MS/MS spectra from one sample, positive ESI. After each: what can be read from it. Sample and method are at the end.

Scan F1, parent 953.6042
#1 490.3043|3
#2 489.3011|29
#3 488.2977|100 "C35H38NO+"
#4 487.2858|14
#5 486.2826|26
#6 414.2912|4
#7 413.2892|5 "C21H42NaO6+"
#8 412.2850|4
Annotation: The ion is C52H86N2NaO12+. This ion alone may not settle the call. Eluted at 7.2 min.

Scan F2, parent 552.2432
#1 436.1718|11
#2 428.2785|6
#3 413.2885|10
#4 412.2846|67
#5 410.2683|6
#6 380.1482|5
#7 352.1544|13 "C18H24O7+•"
#8 338.2562|6
#9 337.2529|38 "C24H33O+"
#10 336.1589|11 "C18H24O6+•"
#11 335.2375|18 "C24H31O+"
#12 325.1286|16 "C16H21O7+"
#13 319.2428|18 "C24H31+"
#14 307.1184|12 "C16H19O6+"
#15 279.1229|6 "C15H19O5+"
#16 251.1277|15 "C14H19O4+"
#17 239.1067|6 "C16H15O2+"
#18 233.1170|11
#19 227.1428|12
#20 211.1122|27 "C15H15O+"
#21 209.1351|7
#22 209.1162|16
#23 191.1070|10 "C12H15O2+"
#24 191.0551|7 "C7H11O6+"
#25 183.1173|6 "C14H15+"
#26 174.1002|8
#27 173.0964|76 "C12H13O+"
#28 158.0813|9 "C7H12NO3+"
#29 135.0809|41 "C9H11O+"
#30 121.0654|6 "C8H9O+"
#31 118.0585|6
#32 117.0550|100 "C5H9O3+"
#33 115.0756|10 "C6H11O2+"
#34 105.0706|7 "C8H9+"
#35 101.0602|8 "C5H9O2+"
#36 76.0401|6
Annotation: The ion is C27H38NO11+. Eluted at 7.6 min.

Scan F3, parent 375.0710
#1 357.0601|3
#2 341.0555|4
#3 340.0535|22
#4 339.0501|100 "C18H11O7+ loss of 2 H2O"
#5 331.0818|3
#6 312.0587|14
#7 311.0552|71 "C17H11O6+ loss of CH2O2 + H2O"
#8 301.0707|5 "C16H13O6+ loss of C2H2O3"
#9 255.0651|9 "C15H11O4+"
#10 143.0706|3
#11 90.0558|3
Annotation: Likely formula C18H14O9 ([M+H]+, ion C18H15O9+). Eluted at 7.5 min.

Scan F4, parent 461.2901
#1 459.2863|15
#2 443.2791|16 "C27H39O5+ loss of H2O"
#3 425.2701|11 "C27H37O4+ loss of 2 H2O"
#4 370.2455|15
#5 369.2429|51 "C24H33O3+ loss of C3H8O3"
#6 352.2351|24
#7 351.2320|100 "C24H31O2+"
#8 334.2256|16
#9 333.2215|55 "C24H29O+"
#10 323.2378|10 "C23H31O+"
#11 315.2117|10 "C24H27+"
#12 293.1897|7
#13 281.1892|7
#14 241.1587|7 "C17H21O+"
#15 239.1434|7 "C17H19O+"
#16 227.1432|13 "C16H19O+"
#17 225.1280|9 "C16H17O+"
#18 215.1434|7 "C15H19O+"
#19 213.1277|7 "C15H17O+"
#20 209.1348|12
#21 209.1154|11
#22 173.0963|10 "C12H13O+"
#23 159.1169|10 "C12H15+"
#24 157.1012|7 "C12H13+"
#25 151.0390|8 "C8H7O3+"
#26 135.0808|12 "C9H11O+"
#27 133.1017|6 "C10H13+"
#28 129.0552|8 "C6H9O3+"
#29 121.0655|9 "C8H9O+"
#30 119.0859|8 "C9H11+"
#31 117.0550|7 "C5H9O3+"
#32 105.0704|8 "C8H9+"
#33 101.0604|11 "C5H9O2+"
#34 95.0863|7 "C7H11+"
#35 93.0707|6 "C7H9+"
#36 81.0706|6 "C6H9+"
Annotation: The ion is C27H41O6+. Eluted at 7.5 min.

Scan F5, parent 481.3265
#1 464.2889|2
#2 446.2901|5 "C26H40NO5+ loss of H2O + NH3"
#3 430.2929|8
#4 429.2832|20
#5 428.2795|61 "C26H38NO4+ loss of 2 H2O + NH3"
#6 412.2846|42
#7 411.2724|13
#8 410.2690|40 "C26H36NO3+ loss of H9NO3"
#9 358.2377|3
#10 354.2514|3
#11 353.2477|15 "C24H33O2+"
#12 337.2520|20
#13 336.2405|27
#14 335.2372|100 "C24H31O+"
#15 328.1907|7
#16 319.2422|6 "C24H31+"
#17 318.2321|4
#18 317.2267|16 "C24H29+"
#19 302.1745|5
#20 254.1619|2
#21 253.1587|11 "C18H21O+"
#22 243.1743|3
#23 235.1484|3
#24 229.1591|4
#25 228.1468|2
#26 227.1432|15 "C16H19O+"
#27 209.1332|5 "C16H17+"
#28 209.1168|3
#29 199.1483|3
#30 158.0813|9 "C7H12NO3+"
#31 151.0391|7 "C8H7O3+"
#32 76.0403|7 "C2H6NO2+"
Annotation: Likely formula C26H41NO6 ([M+NH4]+, ion C26H45N2O6+). Eluted at 7.4 min.
Possible structures for C26H41NO6 [M+NH4]+ (probability): 7-oxo-glycodeoxycholate, CC(CCC(=O)NCC(=O)O)C1CCC2C3C(=O)CC4CC(O)CCC4(C)C3CC(O)C12C (31%) | other (69%)

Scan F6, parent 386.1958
#1 369.1888|23
#2 368.1858|79 "C22H26NO4+ loss of H2O"
#3 351.1761|8
#4 350.1755|44 "C22H24NO3+ loss of 2 H2O"
#5 345.0595|10
#6 343.0797|9
#7 335.2370|21
#8 267.1380|8 "C18H19O2+"
#9 249.1284|12 "C18H17O+"
#10 243.1385|10 "C16H19O2+"
#11 237.1279|11 "C17H17O+"
#12 227.1431|12 "C16H19O+"
#13 226.1330|34
#14 225.1276|100 "C16H17O+"
#15 215.1428|9
#16 211.1122|13 "C15H15O+"
#17 211.0603|17 "C10H11O5+"
#18 209.1324|15 "C16H17+"
#19 207.1177|17 "C16H15+"
#20 199.1487|13 "C15H19+"
#21 198.1372|11
#22 197.1328|62 "C15H17+"
#23 187.1127|10 "C13H15O+"
#24 185.1327|8 "C14H17+"
#25 171.1169|11 "C13H15+"
#26 169.1011|19 "C13H13+"
#27 159.1171|17 "C12H15+"
#28 153.0544|8 "C8H9O3+"
#29 151.0394|15 "C8H7O3+"
#30 127.0395|33 "C6H7O3+"
#31 117.0550|11 "C5H9O3+"
#32 108.0450|22 "C6H6NO+"
#33 105.0706|21 "C8H9+"
#34 102.0557|13 "C4H8NO2+"
#35 101.0605|8 "C5H9O2+"
#36 85.0292|10 "C4H5O2+"
Annotation: The ion is C22H28NO5+. Eluted at 7.4 min.

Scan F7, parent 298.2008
#1 298.2027|20 "C16H28NO4+ (precursor)"
#2 265.1222|23
#3 253.1991|11
#4 252.1958|70 "C15H26NO2+ loss of CH2O2"
#5 240.1022|14
#6 237.1278|19
#7 219.2107|18
#8 213.0762|38
#9 209.1337|11 "C16H17+ loss of H11NO4"
#10 181.0864|11 "C10H13O3+"
#11 167.1068|27 "C10H15O2+"
#12 161.1326|12 "C12H17+"
#13 153.0547|14 "C8H9O3+"
#14 149.0964|41 "C10H13O+"
#15 139.1123|11 "C9H15O+"
#16 139.0756|15 "C8H11O2+"
#17 135.1174|22 "C10H15+"
#18 135.0811|14 "C9H11O+"
#19 132.1025|80 "C6H14NO2+"
#20 123.1173|15 "C9H15+"
#21 121.1017|47 "C9H13+"
#22 115.0759|20 "C6H11O2+"
#23 111.0447|11 "C6H7O2+"
#24 109.1018|17 "C8H13+"
#25 109.0655|18 "C7H9O+"
#26 107.0861|30 "C8H11+"
#27 105.0705|15 "C8H9+"
#28 101.0604|13 "C5H9O2+"
#29 95.0864|29 "C7H11+"
#30 93.0706|12 "C7H9+"
#31 86.0973|100 "C5H12N+"
#32 83.0865|12 "C6H11+"
#33 83.0501|13 "C5H7O+"
#34 81.0709|24 "C6H9+"
#35 69.0709|12 "C5H9+"
#36 67.0552|14 "C5H7+"
Annotation: Likely formula C16H27NO4 ([M+H]+, ion C16H28NO4+). Likely class: Carboxylic acids and derivatives. Eluted at 7.3 min.

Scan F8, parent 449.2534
#1 413.2885|3
#2 412.2849|8
#3 338.2561|3
#4 337.2529|9 "C24H33O+"
#5 319.2423|5 "C24H31+"
#6 281.1742|3
#7 227.1435|3
#8 213.1640|2
#9 210.1209|13
#10 209.1175|100 "C12H17O3+"
#11 191.1070|5 "C12H15O2+"
#12 173.0964|6 "C12H13O+"
#13 161.0962|6 "C11H13O+"
#14 158.0813|3
#15 136.0842|5
#16 135.0809|55 "C9H11O+"
#17 76.0403|4
#18 73.0658|4
Annotation: Likely formula C25H36O7 ([M+H]+, ion C25H37O7+). Eluted at 7.5 min.
Possible structures for C25H36O7 [M+H]+ (probability): CC(C)(c1ccc(OCC(O)CO)cc1)c1ccc(OCC(O)COCCCCO)cc1 (in silico) (11%) | other (89%)

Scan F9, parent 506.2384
#1 504.2645|27
#2 472.2440|5
#3 428.2789|12
#4 410.2715|6
#5 396.1813|7 "C23H26NO5+"
#6 380.1517|4
#7 378.1707|7 "C23H24NO4+"
#8 364.1540|8
#9 353.2485|4 "C24H33O2+"
#10 346.1430|4
#11 336.1593|12 "C18H24O6+•"
#12 335.2370|24 "C24H31O+"
#13 334.1435|4
#14 325.1438|6 "C20H21O4+"
#15 319.1555|4
#16 318.1494|9
#17 317.2253|5
#18 316.1337|3
#19 288.1066|4
#20 253.1593|3
#21 243.1376|3
#22 241.1220|4
#23 239.1063|4
#24 213.1275|5 "C15H17O+"
#25 211.1122|5 "C15H15O+"
#26 198.0770|11 "C9H12NO4+"
#27 197.0644|9
#28 196.0609|100 "C9H10NO4+"
#29 187.1123|9 "C13H15O+"
#30 185.1331|8 "C14H17+"
#31 183.1170|4
#32 170.0449|4 "C7H8NO4+"
#33 159.1169|11 "C12H15+"
#34 154.0501|26 "C7H8NO3+"
#35 129.0548|4 "C6H9O3+"
#36 126.0553|8 "C6H8NO2+"
Annotation: Likely formula C26H35NO9 ([M+H]+, ion C26H36NO9+). Eluted at 7.2 min.

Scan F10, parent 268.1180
#1 250.1073|7 "C13H16NO4+ loss of H2O"
#2 232.0968|9 "C13H14NO3+ loss of 2 H2O"
#3 227.1393|16
#4 224.0817|19
#5 220.9969|9
#6 213.0664|18
#7 207.1021|7 "C12H15O3+ loss of CH3NO2"
#8 202.0863|12 "C12H12NO2+ loss of CH6O3"
#9 195.0807|9
#10 193.0500|32 "C10H9O4+ loss of C3H9NO"
#11 187.0758|6 "C12H11O2+ loss of CH7NO3"
#12 185.0722|9
#13 181.0859|7 "C10H13O3+ loss of C3H5NO2"
#14 179.0704|11 "C10H11O3+ loss of C3H7NO2"
#15 178.0868|13 "C10H12NO2+ loss of C3H6O3"
#16 174.0917|6 "C11H12NO+ loss of C2H6O4"
#17 171.0806|7 "C12H11O+ loss of CH7NO4"
#18 165.0549|19 "C9H9O3+"
#19 163.0757|7 "C10H11O2+"
#20 161.0599|28 "C10H9O2+"
#21 160.0757|11 "C10H10NO+"
#22 153.0549|17 "C8H9O3+"
#23 149.0602|7 "C9H9O2+"
#24 136.0623|26
#25 133.0655|21 "C9H9O+"
#26 121.0650|8 "C8H9O+"
#27 110.0686|9
#28 109.0653|100 "C7H9O+"
#29 107.0862|8 "C8H11+"
#30 105.0704|17 "C8H9+"
#31 101.0603|7 "C5H9O2+"
#32 95.0861|6 "C7H11+"
#33 93.0707|7 "C7H9+"
#34 91.0550|25 "C7H7+"
#35 86.0973|10 "C5H12N+"
#36 81.0708|28 "C6H9+"
Annotation: Ion formula probably C13H18NO5+. Eluted at 7.6 min.

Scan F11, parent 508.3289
#1 413.2877|33
#2 412.2846|100 "C26H38NO3+ loss of C2H8O4"
#3 396.1823|5
#4 382.1653|5
#5 364.1547|5
#6 338.2559|27
#7 337.2528|91
#8 336.1602|6
#9 320.2459|12
#10 319.2422|48
#11 295.2424|7 "C22H31+"
#12 295.2059|4
#13 243.1748|5 "C17H23O+"
#14 241.1950|8 "C18H25+"
#15 241.1594|5 "C17H21O+"
#16 229.1591|5 "C16H21O+"
#17 227.1789|13
#18 227.1434|22 "C16H19O+"
#19 225.1637|6 "C17H21+"
#20 213.1638|17 "C16H21+"
#21 213.1298|4
#22 211.1487|6 "C16H19+"
#23 211.1125|5 "C15H15O+"
#24 209.1331|20 "C16H17+"
#25 199.1486|11 "C15H19+"
#26 197.0643|13
#27 196.0608|41 "C9H10NO4+"
#28 185.1330|7 "C14H17+"
#29 159.1170|13 "C12H15+"
#30 158.0814|26 "C7H12NO3+"
#31 154.0500|13 "C7H8NO3+"
#32 147.1171|5 "C11H15+"
#33 126.0554|5 "C6H8NO2+"
#34 117.0551|5 "C5H9O3+"
#35 107.0862|4 "C8H11+"
#36 76.0403|24 "C2H6NO2+"
Annotation: Likely formula C28H45NO7 ([M+H]+, ion C28H46NO7+). Likely class: Steroids and steroid derivatives. Eluted at 7.5 min.

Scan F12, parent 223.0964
#1 223.0965|100 "C12H15O4+ (precursor)"
#2 208.0373|1
#3 200.9727|1
#4 195.1017|1 "C11H15O3+ loss of CO"
#5 192.0741|2
#6 191.0706|16 "C11H11O3+ loss of CH4O"
#7 183.1019|2
#8 181.0859|2
#9 177.9565|1
#10 165.0912|2 "C10H13O2+ loss of C2H2O2"
#11 165.0548|2 "C9H9O3+ loss of C3H6O"
#12 164.0792|2
#13 163.0755|21 "C10H11O2+ loss of C2H4O2"
#14 156.9832|1
#15 155.9749|1
#16 153.0910|2
#17 151.0395|1
#18 149.0599|2 "C9H9O2+ loss of C3H6O2"
#19 145.0650|1 "C10H9O+ loss of C2H6O3"
#20 137.0599|1 "C8H9O2+ loss of C4H6O2"
#21 136.0842|2
#22 135.1167|1 "C10H15+ loss of C2O4"
#23 135.0809|20 "C9H11O+ loss of C3H4O3"
#24 123.0447|1
#25 121.1018|1
#26 121.0652|2 "C8H9O+"
#27 121.0288|1
#28 119.0859|2 "C9H11+"
#29 117.0701|1
#30 107.0861|1 "C8H11+"
#31 107.0500|1
#32 93.0707|3 "C7H9+"
#33 91.0548|1 "C7H7+"
#34 83.0499|1
#35 79.0551|1 "C6H7+"
#36 59.0502|1
Annotation: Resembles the [M+H-H2O]+ spectrum of Sinapyl alcohol (COc1cc(C=CCO)cc(OC)c1O, m/z 193.0859); the precursor differs by +CH2O. (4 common, 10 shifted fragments) Ion formula C12H15O4+. The scaffold is a hypothesis. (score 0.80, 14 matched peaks). Eluted at 7.5 min.

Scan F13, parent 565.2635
#1 412.2842|17
#2 364.1554|10
#3 338.2568|6
#4 337.2526|17 "C24H33O+"
#5 336.1601|14
#6 325.1282|10 "C16H21O7+"
#7 319.2421|9 "C24H31+"
#8 283.1310|8
#9 255.1386|8 "C17H19O2+"
#10 241.1224|8 "C16H17O2+"
#11 239.1073|8 "C16H15O2+"
#12 227.1433|10 "C16H19O+"
#13 227.0835|7
#14 213.1274|10 "C15H17O+"
#15 212.0557|7
#16 211.1113|7
#17 210.1205|8
#18 209.1172|49 "C12H17O3+"
#19 195.0485|10
#20 194.0452|77
#21 191.1071|23 "C12H15O2+"
#22 191.0554|23 "C7H11O6+"
#23 185.1328|8 "C14H17+"
#24 182.0451|12
#25 174.0997|9
#26 173.0964|88 "C12H13O+"
#27 161.0967|7 "C11H13O+"
#28 143.1182|10
#29 136.0842|9
#30 135.0809|100 "C9H11O+"
#31 133.0652|9 "C9H9O+"
#32 124.0398|32
#33 117.0551|9 "C5H9O3+"
#34 89.0242|6 "C3H5O3+"
#35 75.0450|6 "C3H7O2+"
#36 73.0658|6 "C4H9O+"
Annotation: Likely formula C29H40O11 ([M+H]+, ion C29H41O11+). Likely class: Benzene and substituted derivatives. Eluted at 7.5 min.

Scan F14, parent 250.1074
#1 250.1079|26 "C13H16NO4+ (precursor)"
#2 232.0969|33 "C13H14NO3+ loss of H2O"
#3 207.1016|23 "C12H15O3+ loss of HNCO"
#4 189.0913|30 "C12H13O2+ loss of CH3NO2"
#5 188.0562|15
#6 187.0757|26 "C12H11O2+ loss of CH5NO2"
#7 181.0864|33 "C10H13O3+ loss of C3H3NO"
#8 178.0865|59 "C10H12NO2+ loss of C3H4O2"
#9 176.0705|17 "C10H10NO2+ loss of C3H6O2"
#10 171.0806|27 "C12H11O+ loss of CH5NO3"
#11 163.0753|35 "C10H11O2+ loss of C3H5NO2"
#12 161.0958|13 "C11H13O+ loss of C2H3NO3"
#13 161.0598|100 "C10H9O2+ loss of C3H7NO2"
#14 160.0756|36 "C10H10NO+ loss of C3H6O3"
#15 159.0803|18 "C11H11O+ loss of C2H5NO3"
#16 143.0493|18 "C10H7O+"
#17 135.0809|35 "C9H11O+"
#18 133.0652|93 "C9H9O+"
#19 131.0856|15 "C10H11+"
#20 131.0706|14 "C6H11O3+"
#21 121.0652|28 "C8H9O+"
#22 121.0288|37 "C7H5O2+"
#23 119.0496|19 "C8H7O+"
#24 117.0703|15 "C9H9+"
#25 109.0653|71 "C7H9O+"
#26 107.0861|48 "C8H11+"
#27 105.0706|42 "C8H9+"
#28 105.0341|69 "C7H5O+"
#29 102.0556|30 "C4H8NO2+"
#30 93.0709|13 "C7H9+"
#31 91.0550|28 "C7H7+"
#32 86.0972|16 "C5H12N+"
#33 84.0452|13 "C4H6NO+"
#34 81.0708|41 "C6H9+"
#35 73.0294|24 "C3H5O2+"
#36 55.0189|13 "C3H3O+"
Annotation: The ion is C13H16NO4+. Eluted at 7.6 min.

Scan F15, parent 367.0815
#1 367.0812|100 "C20H15O7+ (precursor)"
#2 351.0757|2
#3 350.0742|14
#4 349.0706|53 "C20H13O6+ loss of H2O"
#5 331.0610|2
#6 323.0914|2 "C19H15O5+ loss of CO2"
#7 321.0772|2 "C19H13O5+ loss of CH2O2"
#8 225.1272|1
#9 218.0530|6
#10 217.0497|46 "C12H9O4+"
#11 189.0547|2
#12 169.1014|1
#13 115.0754|1
#14 105.0706|1
#15 101.0602|1
Annotation: Precursor ion composition C20H15O7+; no structure assigned. Eluted at 7.6 min.

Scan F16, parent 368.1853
#1 368.1852|100 "C22H26NO4+ (precursor)"
#2 353.2470|11
#3 351.1755|10
#4 350.1750|45 "C22H24NO3+ loss of H2O"
#5 335.2370|25
#6 317.2267|8
#7 306.1485|15
#8 267.1375|8
#9 227.1428|17
#10 226.1333|24
#11 225.1275|89 "C16H17O+"
#12 207.1178|10 "C16H15+"
#13 199.1482|10 "C15H19+"
#14 198.1367|11
#15 197.1328|59 "C15H17+"
#16 197.0813|14 "C10H13O4+"
#17 171.1167|10 "C13H15+"
#18 169.1010|9 "C13H13+"
#19 163.0755|16 "C10H11O2+"
#20 155.0705|8 "C8H11O3+"
#21 153.0546|18 "C8H9O3+"
#22 135.0810|17 "C9H11O+"
#23 135.0445|13 "C8H7O2+"
#24 127.0394|18 "C6H7O3+"
#25 123.0809|10 "C8H11O+"
#26 121.0652|50 "C8H9O+"
#27 117.0550|21 "C5H9O3+"
#28 115.0758|52 "C6H11O2+"
#29 109.0654|10 "C7H9O+"
#30 108.0452|14 "C6H6NO+"
#31 107.0496|14 "C7H7O+"
#32 105.0707|18 "C8H9+"
#33 101.0604|32 "C5H9O2+"
#34 100.0766|9 "C5H10NO+"
#35 79.0552|10 "C6H7+"
#36 73.0658|9 "C4H9O+"
Annotation: The ion is C22H26NO4+. Eluted at 7.4 min.

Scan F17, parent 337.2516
#1 337.2527|100 "C24H33O+ (precursor)"
#2 335.2368|11
#3 320.2460|17
#4 319.2424|61 "C24H31+ loss of H2O"
#5 318.2307|4
#6 317.2262|8
#7 295.2060|4 "C21H27O+ loss of C3H6"
#8 293.2265|9 "C22H29+ loss of C2H4O"
#9 279.2109|4
#10 267.0837|6
#11 255.1748|4 "C18H23O+ loss of C6H10"
#12 254.1386|5
#13 237.1640|6 "C18H21+"
#14 235.1481|5 "C18H19+"
#15 228.1466|13
#16 227.1794|4 "C17H23+"
#17 227.1432|65 "C16H19O+"
#18 225.1640|7 "C17H21+"
#19 223.1485|7 "C17H19+"
#20 211.1494|6 "C16H19+"
#21 210.1366|17
#22 209.1328|95 "C16H17+"
#23 199.1486|6 "C15H19+"
#24 183.1175|4
#25 183.0634|6
#26 171.1167|5 "C13H15+"
#27 159.1167|4
#28 134.0966|15
#29 121.0653|24 "C8H9O+"
#30 117.0549|5
#31 115.0756|4
#32 105.0704|5 "C8H9+"
#33 101.0601|5
#34 95.0863|5 "C7H11+"
#35 85.0656|8 "C5H9O+"
#36 81.0706|4 "C6H9+"
Annotation: The ion is C24H33O+. May be an in-source fragment. Eluted at 7.2 min.

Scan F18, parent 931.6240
#1 431.2991|5
#2 430.2953|17 "C26H40NO4+"
#3 428.2794|3
#4 414.2912|4
#5 413.2880|32
#6 412.2848|100 "C26H38NO3+"
#7 338.2561|12
#8 337.2528|41 "C24H33O+"
#9 335.2374|4
#10 320.2461|4
#11 319.2423|14 "C24H31+"
#12 227.1431|5 "C16H19O+"
#13 213.1638|3
#14 209.1331|3
#15 158.0814|5 "C7H12NO3+"
#16 76.0403|5 "C2H6NO2+"
Annotation: The ion is C52H87N2O12+. Likely class: Steroids and steroid derivatives. Eluted at 7.4 min.
Possible structures for C26H43NO6 [2M+H]+ (probability): glycocholic acid, CC(CCC(=O)NCC(=O)O)C1CCC2C3C(O)CC4CC(O)CCC4(C)C3CC(O)C12C (30%) | other (70%)

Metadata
Sample origin: Fusarium fujikuroi
Mass spectrometer: Q Exactive
Material: culture extract
Medium: low-nitrogen ICI medium (6 mM NH4NO3)
Treatment: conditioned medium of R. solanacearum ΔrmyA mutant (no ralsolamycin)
Data set: Fusarium
